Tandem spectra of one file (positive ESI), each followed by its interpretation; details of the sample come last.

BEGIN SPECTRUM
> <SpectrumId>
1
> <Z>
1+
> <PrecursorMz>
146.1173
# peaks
146.1172 = 21 [C7H16NO2+ (precursor)]
128.1067 = 46 [C7H14NO+ (loss of H2O)]
128.0494 = 5
123.9638 = 4
119.0853 = 4
119.0490 = 43
118.0649 = 22
117.0695 = 3
105.0697 = 4
104.1068 = 50 [C5H14NO+ (loss of C2H2O)]
103.0541 = 6
100.1120 = 6 [C6H14N+ (loss of CH2O2)]
100.0754 = 5 [C5H10NO+ (loss of C2H6O)]
91.0540 = 21
87.0994 = 4
87.0803 = 15 [C5H11O+ (loss of C2H5NO)]
86.0962 = 100 [C5H12N+ (loss of C2H4O2)]
72.0807 = 3
72.0443 = 34 [C3H6NO+ (loss of C4H10O)]
69.0698 = 38 [C5H9+ (loss of C2H7NO2)]
60.0445 = 18 [C2H6NO+ (loss of C5H10O)]
55.0543 = 3
END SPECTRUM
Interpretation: The ion is C7H16NO2+. Eluted at 2.7 min.

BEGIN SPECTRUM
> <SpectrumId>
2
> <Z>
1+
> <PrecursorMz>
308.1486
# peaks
308.1446 = 19
290.1368 = 15
289.1542 = 7
286.0128 = 20
268.0024 = 22
262.1429 = 8 [C15H20NO3+ (loss of CH2O2)]
197.0799 = 9 [C10H13O4+]
179.0699 = 52 [C10H11O3+]
172.0964 = 7 [C8H14NO3+]
166.0857 = 6 [C9H12NO2+]
153.0909 = 13 [C9H13O2+]
151.0748 = 10 [C9H11O2+]
140.0703 = 6 [C7H10NO2+]
137.0595 = 37 [C8H9O2+]
112.0756 = 64 [C6H10NO+]
111.0677 = 100
110.0599 = 64 [C6H8NO+]
109.0645 = 7 [C7H9O+]
98.0963 = 93 [C6H12N+]
81.0698 = 7 [C6H9+]
74.0963 = 11 [C4H12N+]
56.0497 = 9 [C3H6N+]
END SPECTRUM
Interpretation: Likely formula C16H21NO5 ([M+H]+, ion C16H22NO5+). Eluted at 2.7 min.

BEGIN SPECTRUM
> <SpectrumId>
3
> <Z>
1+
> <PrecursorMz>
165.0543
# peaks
165.0542 = 8 [C9H9O3+ (precursor)]
148.0750 = 2
148.0471 = 6
147.0437 = 100 [C9H7O2+ (loss of H2O)]
137.0598 = 2
136.0754 = 3
131.0357 = 3
123.0438 = 4
122.0303 = 2
119.0853 = 3
119.0489 = 13 [C8H7O+ (loss of CH2O2)]
105.0697 = 3
91.0540 = 2
END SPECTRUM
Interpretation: The ion is C9H9O3+. Class: Cinnamic acids and derivatives. Eluted at 2.7 min.

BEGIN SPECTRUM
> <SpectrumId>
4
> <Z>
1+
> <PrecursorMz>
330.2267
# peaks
330.2265 = 46 [C17H32NO5+ (precursor)]
307.0368 = 4
289.0264 = 9
247.9999 = 8
207.1487 = 3
163.1226 = 6
142.1224 = 4 [C8H16NO+]
133.0493 = 2
123.1165 = 27 [C9H15+]
117.1101 = 3
116.1067 = 100 [C6H14NO+]
115.0388 = 5 [C5H7O3+]
84.0806 = 5 [C5H10N+]
81.0697 = 7 [C6H9+]
76.0756 = 10 [C3H10NO+]
END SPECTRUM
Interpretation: Likely formula C17H31NO5 ([M+H]+, ion C17H32NO5+). Class: Fatty Acyls. Eluted at 2.7 min.
Candidates for C17H31NO5 [M+H]+, with the chance of each: COCCN1C(C)(C)CC(OC(=O)CCCC(=O)O)CC1(C)C (in silico) (9%) | COCCN1C(C)(C)CC(OC(=O)CCC(=O)OC)CC1(C)C (in silico) (6%) | other (85%)

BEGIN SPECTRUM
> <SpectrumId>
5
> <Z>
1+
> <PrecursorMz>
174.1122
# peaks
156.1015 = 10 [C8H14NO2+ (loss of H2O)]
146.0597 = 8
132.1017 = 4 [C6H14NO2+ (loss of C2H2O)]
130.0649 = 8
128.1068 = 2
118.0649 = 3
115.0943 = 4
115.0751 = 14 [C6H11O2+ (loss of C2H5NO)]
114.0911 = 100 [C6H12NO+ (loss of C2H4O2)]
109.1011 = 5
96.0806 = 3
86.0962 = 7 [C5H12N+ (loss of C3H4O3)]
86.0598 = 7 [C4H8NO+ (loss of C4H8O2)]
74.0599 = 7 [C3H8NO+]
67.0542 = 3
60.0445 = 20 [C2H6NO+]
57.0337 = 3
END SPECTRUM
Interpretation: Likely formula C8H15NO3 ([M+H]+, ion C8H16NO3+). Eluted at 2.8 min.
Candidates for C8H15NO3 [M+H]+, with the chance of each: 6-Acetamidohexanoic acid, CC(=O)NCCCCCC(=O)O (16%) | other (84%)

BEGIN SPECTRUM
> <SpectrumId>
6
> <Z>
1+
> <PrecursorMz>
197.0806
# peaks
197.0804 = 100 [C10H13O4+ (precursor)]
181.0854 = 4
180.1015 = 3
179.0699 = 3 [C10H11O3+ (loss of H2O)]
161.0593 = 2 [C10H9O2+ (loss of 2 H2O)]
153.0906 = 8
151.0750 = 8 [C9H11O2+ (loss of CH2O2)]
142.0496 = 4
139.0750 = 2
139.0386 = 3
138.0628 = 3
137.0594 = 69 [C8H9O2+ (loss of C2H4O2)]
133.0645 = 8 [C9H9O+ (loss of CH2O2 + H2O)]
125.0594 = 3
125.0230 = 5
123.0800 = 3 [C8H11O+ (loss of C2H2O3)]
123.0438 = 2
109.0646 = 27 [C7H9O+ (loss of C3H4O3)]
105.0697 = 5
95.0853 = 3
81.0697 = 23 [C6H9+]
79.0541 = 2 [C6H7+]
END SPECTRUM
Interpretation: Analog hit: Terrein | CCCC1CC(=O)C(=O)C1=O | [M+H]+ | delta +42.0106 | +C2H2O. 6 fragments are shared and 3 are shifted. Ion C10H13O4+, neutral C10H12O4. The link is tentative. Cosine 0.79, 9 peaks. Eluted at 2.8 min.

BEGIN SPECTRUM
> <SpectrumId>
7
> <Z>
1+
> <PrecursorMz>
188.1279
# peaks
188.1276 = 24 [C9H18NO3+ (precursor)]
170.1170 = 6 [C9H16NO2+ (loss of H2O)]
170.0810 = 12
148.0753 = 10
146.1172 = 100 [C7H16NO2+ (loss of C2H2O)]
146.0617 = 6
144.1017 = 6 [C7H14NO2+ (loss of C2H4O)]
137.0595 = 42
131.9740 = 18
130.0649 = 9
128.1067 = 99 [C7H14NO+ (loss of C2H4O2)]
116.1068 = 71 [C6H14NO+ (loss of C3H4O2)]
113.9635 = 24
104.1067 = 7 [C5H14NO+ (loss of C4H4O2)]
100.0755 = 6 [C5H10NO+ (loss of C4H8O2)]
98.0963 = 15 [C6H12N+ (loss of C3H6O3)]
86.0962 = 69 [C5H12N+]
81.0697 = 7 [C6H9+]
72.0443 = 30 [C3H6NO+]
70.0651 = 7 [C4H8N+]
69.0698 = 14 [C5H9+]
60.0445 = 12 [C2H6NO+]
END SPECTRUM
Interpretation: Likely formula C9H17NO3 ([M+H]+, ion C9H18NO3+). Class: Carboxylic acids and derivatives. Eluted at 2.8 min.
Candidates for C9H17NO3 [M+H]+, with the chance of each: 5-acetamidopentyl acetate, CC(=O)NCCCCCOC(C)=O (27%) | other (73%)

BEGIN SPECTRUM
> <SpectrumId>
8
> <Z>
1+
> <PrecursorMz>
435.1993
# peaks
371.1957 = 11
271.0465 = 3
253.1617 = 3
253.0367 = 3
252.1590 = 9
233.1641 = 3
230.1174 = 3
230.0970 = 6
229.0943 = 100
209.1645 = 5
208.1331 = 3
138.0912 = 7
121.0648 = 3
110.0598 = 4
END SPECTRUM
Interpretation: No annotation. Eluted at 2.8 min.

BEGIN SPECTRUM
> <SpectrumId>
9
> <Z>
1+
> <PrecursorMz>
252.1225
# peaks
252.1226 = 13 [C13H18NO4+ (precursor)]
235.0596 = 16
234.1120 = 4 [C13H16NO3+ (loss of H2O)]
229.0281 = 4
212.1470 = 3
211.1436 = 53
193.0493 = 2
178.0577 = 5
177.0542 = 100 [C10H9O3+ (loss of C3H9NO)]
151.0386 = 6 [C8H7O3+]
145.0281 = 16
98.0599 = 6 [C5H8NO+]
86.0962 = 28 [C5H12N+]
END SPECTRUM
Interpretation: Likely formula C13H17NO4 ([M+H]+, ion C13H18NO4+). Class: Cinnamic acids and derivatives. Eluted at 2.8 min.
Candidates for C13H17NO4 [M+H]+, with the chance of each: COc1cc(C=CC(=O)NCCCO)ccc1O (in silico) (19%) | other (81%)

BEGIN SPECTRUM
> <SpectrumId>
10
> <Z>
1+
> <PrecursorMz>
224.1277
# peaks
224.1277 = 89 [C12H18NO3+ (precursor)]
207.1491 = 11
207.0648 = 7
206.1175 = 33 [C12H16NO2+ (loss of H2O)]
205.1332 = 21
183.1014 = 7 [C10H15O3+ (loss of C2H3N)]
182.1173 = 34 [C10H16NO2+ (loss of C2H2O)]
181.1332 = 7
178.1223 = 56 [C11H16NO+ (loss of CH2O2)]
165.1017 = 11
164.1067 = 6 [C10H14NO+ (loss of C2H4O2)]
163.1225 = 11
163.0861 = 12
138.0910 = 11 [C8H12NO+ (loss of C4H6O2)]
137.0959 = 25 [C9H13O+ (loss of C3H5NO2)]
136.1119 = 25 [C9H14N+ (loss of C3H4O3)]
113.0595 = 25 [C6H9O2+]
112.0755 = 100 [C6H10NO+]
111.0679 = 10
110.0599 = 29 [C6H8NO+]
96.0806 = 6 [C6H10N+]
95.0490 = 6 [C6H7O+]
END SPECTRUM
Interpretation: The ion is C12H18NO3+. Eluted at 2.8 min.

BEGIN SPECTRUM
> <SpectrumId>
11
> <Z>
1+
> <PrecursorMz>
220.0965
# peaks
220.0966 = 10 [C12H14NO3+ (precursor)]
203.0892 = 7
202.0859 = 100 [C12H12NO2+ (loss of H2O)]
201.1020 = 6
179.1176 = 4
177.1019 = 9
174.0909 = 11 [C11H12NO+ (loss of CH2O2)]
161.0789 = 5
160.0754 = 27 [C10H10NO+ (loss of C2H4O2)]
159.0913 = 13
158.0962 = 4 [C11H12N+ (loss of CH2O3)]
150.0909 = 2
134.0597 = 3
121.0646 = 5 [C8H9O+ (loss of C4H5NO2)]
END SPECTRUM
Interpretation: The ion is C12H14NO3+. Eluted at 2.9 min.

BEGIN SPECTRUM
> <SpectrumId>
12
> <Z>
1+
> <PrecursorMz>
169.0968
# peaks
169.0967 = 82 [C8H13N2O2+ (precursor)]
155.0334 = 6
152.0422 = 6
151.0386 = 96
146.9610 = 3
145.0605 = 29
141.0543 = 8
128.9504 = 3
127.0499 = 21 [C5H7N2O2+ (loss of C3H6)]
125.0596 = 4
123.0802 = 3
123.0438 = 5 [C7H7O2+ (loss of CH6N2)]
116.0535 = 2
115.0500 = 100 [C4H7N2O2+ (loss of C4H6)]
111.0439 = 5 [C6H7O2+ (loss of C2H6N2)]
109.0646 = 2
109.0282 = 4 [C6H5O2+ (loss of C2H8N2)]
99.0551 = 31 [C4H7N2O+ (loss of C4H6O)]
87.0551 = 3
79.0541 = 3
56.0497 = 8 [C3H6N+]
55.0544 = 5 [C4H7+]
END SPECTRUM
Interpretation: Likely formula C8H12N2O2 ([M+H]+, ion C8H13N2O2+). Eluted at 2.9 min.

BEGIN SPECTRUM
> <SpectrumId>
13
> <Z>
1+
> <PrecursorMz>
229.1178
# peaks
215.0940 = 4
211.1520 = 2
210.1485 = 8
170.1005 = 4
169.0968 = 100 [C8H13N2O2+ (loss of C2H4O2)]
168.0736 = 3
167.1064 = 2
145.0605 = 11 [C5H9N2O3+ (loss of C5H8O)]
127.0499 = 12 [C5H7N2O2+]
121.0646 = 3
115.0500 = 42 [C4H7N2O2+]
110.0599 = 4
99.0551 = 10 [C4H7N2O+]
56.0497 = 2
END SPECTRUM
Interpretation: Likely formula C10H16N2O4 ([M+H]+, ion C10H17N2O4+). Class: Carboxylic acids and derivatives. Eluted at 2.9 min.

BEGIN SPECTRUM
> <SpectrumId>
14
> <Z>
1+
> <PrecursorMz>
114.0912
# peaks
114.0911 = 100 [C6H12NO+ (precursor)]
97.0646 = 9 [C6H9O+ (loss of NH3)]
96.0806 = 16 [C6H10N+ (loss of H2O)]
95.0490 = 1
90.9475 = 2
86.0962 = 5 [C5H12N+ (loss of CO)]
86.0598 = 2 [C4H8NO+ (loss of C2H4)]
81.0572 = 5
79.0541 = 7 [C6H7+ (loss of H2O + NH3)]
72.9370 = 3
72.0807 = 3 [C4H10N+ (loss of C2H2O)]
72.0443 = 29 [C3H6NO+ (loss of C3H6)]
71.0491 = 2 [C4H7O+ (loss of C2H5N)]
70.0368 = 1
70.0287 = 1 [C3H4NO+ (loss of C3H8)]
69.0698 = 12 [C5H9+ (loss of CH3NO)]
69.0334 = 10 [C4H5O+ (loss of C2H7N)]
68.0495 = 2 [C4H6N+ (loss of C2H6O)]
67.0542 = 2 [C5H7+ (loss of CH5NO)]
60.0445 = 3 [C2H6NO+ (loss of C4H6)]
58.0653 = 1 [C3H8N+ (loss of C3H4O)]
55.0181 = 6 [C3H3O+ (loss of C3H9N)]
END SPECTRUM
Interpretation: The ion is C6H12NO+. Eluted at 2.9 min.

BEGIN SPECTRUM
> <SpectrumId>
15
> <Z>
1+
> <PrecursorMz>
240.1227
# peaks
240.1229 = 28 [C12H18NO4+ (precursor)]
222.1127 = 3
212.1276 = 14 [C11H18NO3+ (loss of CO)]
208.1328 = 11
199.1153 = 6
198.1121 = 100 [C10H16NO3+ (loss of C2H2O)]
197.0627 = 3
194.1171 = 3
182.0891 = 4
181.0855 = 77 [C10H13O3+ (loss of C2H5NO)]
180.1135 = 7
180.1014 = 15 [C10H14NO2+ (loss of C2H4O2)]
170.1171 = 8 [C9H16NO2+ (loss of C3H2O2)]
167.0699 = 4 [C9H11O3+ (loss of C3H7NO)]
154.0943 = 3
153.0907 = 75 [C9H13O2+ (loss of C3H5NO2)]
153.0550 = 6 [C8H9O3+ (loss of C4H9NO)]
152.1067 = 20 [C9H14NO+ (loss of C3H4O3)]
139.0751 = 9 [C8H11O2+]
111.0802 = 5 [C7H11O+]
97.0646 = 6 [C6H9O+]
60.0445 = 13 [C2H6NO+]
END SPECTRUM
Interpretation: Likely formula C12H17NO4 ([M+H]+, ion C12H18NO4+). Eluted at 2.9 min.

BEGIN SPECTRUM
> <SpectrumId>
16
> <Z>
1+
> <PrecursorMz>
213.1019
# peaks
213.1018 = 59 [C13H13N2O+ (precursor)]
196.0948 = 9
195.0912 = 100 [C13H11N2+ (loss of H2O)]
172.0964 = 10
167.0700 = 2
153.0907 = 4
152.1066 = 4
57.0701 = 5
END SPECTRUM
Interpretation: Likely formula C13H12N2O ([M+H]+, ion C13H13N2O+). Eluted at 2.9 min.
Candidates for C13H12N2O [M+H]+, with the chance of each: Cordysinin C, CC(O)c1nccc2c1[nH]c1ccccc12 (16%) | 2-(9H-beta-Carbolin-1-yl)ethanol, OCCc1nccc2c1[nH]c1ccccc12 (10%) | other (74%)

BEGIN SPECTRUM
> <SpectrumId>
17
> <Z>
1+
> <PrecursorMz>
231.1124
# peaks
231.1124 = 65 [C13H15N2O2+ (precursor)]
215.0939 = 2
214.1222 = 8
213.1033 = 3
203.1175 = 3
202.0863 = 2
189.1019 = 9 [C11H13N2O+ (loss of C2H2O)]
172.0753 = 16 [C11H10NO+ (loss of C2H5NO)]
160.0752 = 3
144.0805 = 4
138.0745 = 3
137.0707 = 100 [C7H9N2O+ (loss of C6H6O)]
130.0649 = 8 [C9H8N+]
121.0645 = 5 [C8H9O+]
111.0680 = 8
110.0599 = 8 [C6H8NO+]
109.0759 = 12 [C6H9N2+]
105.0698 = 2
END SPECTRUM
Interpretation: Likely formula C13H14N2O2 ([M+H]+, ion C13H15N2O2+). Eluted at 3.0 min.

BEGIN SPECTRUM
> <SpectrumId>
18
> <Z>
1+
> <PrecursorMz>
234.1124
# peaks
234.1115 = 72 [C13H16NO3+ (precursor)]
217.0829 = 39
217.0499 = 27
216.1016 = 82 [C13H14NO2+ (loss of H2O)]
215.1172 = 16
204.1016 = 22 [C12H14NO2+ (loss of CH2O)]
191.0694 = 15 [C11H11O3+ (loss of C2H5N)]
189.0900 = 17 [C12H13O2+ (loss of CH3NO)]
189.0544 = 14 [C11H9O3+ (loss of C2H7N)]
188.1430 = 39
177.1022 = 54
174.0909 = 14 [C11H12NO+ (loss of C2H4O2)]
174.0545 = 35 [C10H8NO2+ (loss of C3H8O)]
161.0787 = 19
160.0948 = 14
160.0754 = 100 [C10H10NO+ (loss of C3H6O2)]
159.0914 = 81
148.0754 = 29 [C9H10NO+ (loss of C4H6O2)]
145.1010 = 14 [C11H13+ (loss of C2H3NO3)]
136.0755 = 89 [C8H10NO+ (loss of C5H6O2)]
133.0645 = 24 [C9H9O+]
114.0548 = 20 [C5H8NO2+]
END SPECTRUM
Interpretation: The ion is C13H16NO3+. Eluted at 3.0 min.

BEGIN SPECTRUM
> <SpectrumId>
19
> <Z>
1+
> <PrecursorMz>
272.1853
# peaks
258.0516 = 3
255.1778 = 11
254.1745 = 100 [C14H24NO3+ (loss of H2O)]
232.0054 = 4
211.1331 = 3
209.1365 = 6
208.1328 = 83 [C12H18NO2+ (loss of C2H8O2)]
192.1379 = 3
190.1223 = 5 [C12H16NO+ (loss of C2H10O3)]
165.0903 = 12
164.1065 = 3
163.0726 = 2
162.1272 = 5 [C11H16N+]
162.0544 = 5
150.0910 = 3
148.1116 = 7 [C10H14N+]
137.1199 = 6
136.1119 = 24 [C9H14N+]
136.0756 = 3
108.0805 = 5 [C7H10N+]
96.0806 = 4 [C6H10N+]
70.0651 = 3
END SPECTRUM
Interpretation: Likely formula C14H25NO4 ([M+H]+, ion C14H26NO4+). Eluted at 3.0 min.

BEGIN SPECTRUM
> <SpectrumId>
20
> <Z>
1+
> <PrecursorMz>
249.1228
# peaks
249.1240 = 5 [C13H17N2O3+ (precursor)]
232.0963 = 5 [C13H14NO3+ (loss of NH3)]
231.1155 = 12
230.1173 = 29
215.0937 = 7
207.1125 = 38 [C11H15N2O2+ (loss of C2H2O)]
190.0859 = 15 [C11H12NO2+ (loss of C2H5NO)]
189.1385 = 5
188.0896 = 8
178.1058 = 5
172.0753 = 25 [C11H10NO+ (loss of C2H7NO2)]
161.0789 = 8
160.0947 = 7
148.0754 = 100 [C9H10NO+]
147.0437 = 4 [C9H7O2+]
136.1118 = 6 [C9H14N+]
130.0648 = 8 [C9H8N+]
121.0646 = 19 [C8H9O+]
114.0548 = 92 [C5H8NO2+]
110.0599 = 12 [C6H8NO+]
86.0598 = 7 [C4H8NO+]
72.0443 = 7 [C3H6NO+]
END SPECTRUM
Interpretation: Likely formula C13H16N2O3 ([M+H]+, ion C13H17N2O3+). Eluted at 3.0 min.

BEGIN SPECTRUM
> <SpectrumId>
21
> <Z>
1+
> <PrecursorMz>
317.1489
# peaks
317.1490 = 10 [C17H21N2O4+ (precursor)]
300.2057 = 4
300.1420 = 10
299.1383 = 100 [C17H19N2O3+ (loss of H2O)]
284.1329 = 4
281.1283 = 3
272.0925 = 3
271.1437 = 5 [C16H19N2O2+ (loss of CH2O2)]
253.1330 = 3
229.1694 = 9 [C15H21N2+ (loss of C2O4)]
229.0967 = 2
211.0862 = 7 [C13H11N2O+]
208.1329 = 9 [C12H18NO2+]
207.1488 = 9
205.1334 = 3
203.1177 = 2
184.0987 = 3
END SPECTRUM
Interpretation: Likely formula C17H20N2O4 ([M+H]+, ion C17H21N2O4+). Eluted at 3.0 min.

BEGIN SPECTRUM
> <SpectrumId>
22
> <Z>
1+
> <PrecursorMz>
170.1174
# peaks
170.1172 = 78 [C9H16NO2+ (precursor)]
153.1020 = 26
152.1063 = 12 [C9H14NO+ (loss of H2O)]
148.0182 = 14
146.9611 = 29
142.1225 = 13 [C8H16NO+ (loss of CO)]
130.1225 = 63
128.9505 = 23
125.0595 = 13 [C7H9O2+ (loss of C2H7N)]
111.0802 = 8 [C7H11O+ (loss of C2H5NO)]
111.0439 = 8 [C6H7O2+ (loss of C3H9N)]
109.0646 = 10 [C7H9O+ (loss of C2H7NO)]
107.0854 = 8 [C8H11+ (loss of CH5NO2)]
100.0391 = 36 [C4H6NO2+ (loss of C5H10)]
97.0395 = 20
89.0707 = 21
85.0395 = 10
81.0697 = 10 [C6H9+ (loss of C3H7NO2)]
72.0807 = 100 [C4H10N+ (loss of C5H6O2)]
72.0443 = 15 [C3H6NO+ (loss of C6H10O)]
71.0855 = 12 [C5H11+ (loss of C4H5NO2)]
69.0698 = 10 [C5H9+]
END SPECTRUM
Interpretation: The ion is C9H16NO2+. Eluted at 3.0 min.

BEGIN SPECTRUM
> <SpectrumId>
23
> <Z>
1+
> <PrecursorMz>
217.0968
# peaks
217.0983 = 39 [C12H13N2O2+ (precursor)]
207.0647 = 26
199.0863 = 7 [C12H11N2O+ (loss of H2O)]
198.1484 = 5
189.1026 = 9 [C11H13N2O+ (loss of CO)]
189.0542 = 7
176.9714 = 7
175.1518 = 6
175.0863 = 61 [C10H11N2O+ (loss of C2H2O)]
174.1484 = 32
171.0914 = 6 [C11H11N2+ (loss of CH2O2)]
158.0597 = 52 [C10H8NO+ (loss of C2H5NO)]
157.0757 = 25 [C10H9N2+ (loss of C2H4O2)]
156.1378 = 7
156.1016 = 12
134.0597 = 7 [C8H8NO+ (loss of C4H5NO)]
130.0648 = 14 [C9H8N+ (loss of C3H5NO2)]
118.0648 = 30 [C8H8N+ (loss of C4H5NO2)]
114.0911 = 32
105.0697 = 5 [C8H9+]
100.0391 = 100 [C4H6NO2+]
72.0443 = 26 [C3H6NO+]
END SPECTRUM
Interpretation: The ion is C12H13N2O2+. Class: Indoles and derivatives. Eluted at 3.0 min.

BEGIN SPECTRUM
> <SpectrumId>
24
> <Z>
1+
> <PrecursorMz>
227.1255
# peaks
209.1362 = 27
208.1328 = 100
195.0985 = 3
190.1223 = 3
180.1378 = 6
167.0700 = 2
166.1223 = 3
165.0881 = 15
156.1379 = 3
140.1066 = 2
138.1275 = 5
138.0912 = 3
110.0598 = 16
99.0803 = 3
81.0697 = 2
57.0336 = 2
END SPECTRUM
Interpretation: No annotation. Eluted at 3.1 min.

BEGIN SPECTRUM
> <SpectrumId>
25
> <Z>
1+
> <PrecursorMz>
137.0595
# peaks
137.0595 = 100 [C8H9O2+ (precursor)]
127.0387 = 15
122.0360 = 7 [C7H6O2+•]
121.0646 = 3
120.0442 = 14
119.0489 = 5 [C8H7O+ (loss of H2O)]
110.0962 = 9
110.0599 = 4
109.0646 = 6 [C7H9O+ (loss of CO)]
109.0282 = 16 [C6H5O2+ (loss of C2H4)]
108.0441 = 2
96.0807 = 3
95.0854 = 3
95.0491 = 2 [C6H7O+ (loss of C2H2O)]
94.0650 = 2
93.0698 = 2 [C7H9+ (loss of CO2)]
92.0573 = 2
91.0541 = 15 [C7H7+ (loss of CH2O2)]
81.0697 = 5 [C6H9+ (loss of C2O2)]
79.0542 = 2 [C6H7+ (loss of C2H2O2)]
67.0543 = 2 [C5H7+ (loss of C3H2O2)]
53.0388 = 3 [C4H5+ (loss of C4H4O2)]
END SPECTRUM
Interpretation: The ion is C8H9O2+. Eluted at 3.1 min.
Candidates for C8H10O3 [M+H-H2O]+, with the chance of each: Hydroxytyrosol, OCCc1ccc(O)c(O)c1 (11%) | other (89%)

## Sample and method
Sample origin: Alternaria
Instrument: Q Exactive
Method: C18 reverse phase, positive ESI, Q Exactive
Material: fungal culture extract
Time: 3 weeks
Extract: ethyl acetate
Title: Chemical and Genetic Fungal Diversity
Accession: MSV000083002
